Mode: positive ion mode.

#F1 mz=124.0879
strong (>30%): 124.0873 [precursor]
medium (5-30%): 107.0627 [C6H7N2+ loss of NH3]
weak (<5%): 81.0579 84.0458 108.0637
-> C6H10N3+; most likely C6H9N3 as [M+H]+. No structure assigned. Observed at 5.8 min.
Ranked candidates for C6H9N3 [M+H]+: benzene-1,3,5-triamine, Nc1cc(N)cc(N)c1: 0.30; benzene-1,2,4-triamine, Nc1ccc(N)c(N)c1: 0.18; 3,6,9-triazatetracyclo[6.1.0.02,4.05,7]nonane, N1C2C3NC3C3NC3C12: 0.06; something else: 0.46

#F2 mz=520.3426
strong (>30%): 184.0748 [C5H15NO4P+] 520.3479 [precursor]
medium (5-30%): 86.0898 104.1075 [C5H14NO+] 105.1081 151.1522 251.1390 262.9786 271.9603 319.2249 360.9527 403.1197 465.4751 517.3212
-> [M+H]+ of LPC 18:2, C26H50NO7P (rule-based lipid annotation). Observed at 5.9 min.

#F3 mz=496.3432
strong (>30%): 184.0756
medium (5-30%): 88.0408 [C3H6NO2+] 125.0028 313.2590 446.0609 494.3206 496.3377 [precursor]
weak (<5%): 102.0787 134.0732 185.0709 314.2930 374.2448 453.2436 493.3093
-> [M+H]+ of LPC 16:0, C24H50NO7P (rule-based lipid annotation). Observed at 5.9 min.

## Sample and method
Species: Homo sapiens
Instrument: impact
Preparation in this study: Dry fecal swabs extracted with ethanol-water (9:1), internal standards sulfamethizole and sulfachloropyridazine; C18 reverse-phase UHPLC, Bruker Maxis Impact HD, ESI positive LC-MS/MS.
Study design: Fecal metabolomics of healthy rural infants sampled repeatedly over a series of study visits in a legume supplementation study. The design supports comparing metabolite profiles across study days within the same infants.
Time: day 2
Extract: ethanol-water (9:1)
Material: feces
Clinical group: healthy
Method: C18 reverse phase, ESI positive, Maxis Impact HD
Title: Malawi Legume Study
Tags: Stool, metabolomics
Accession: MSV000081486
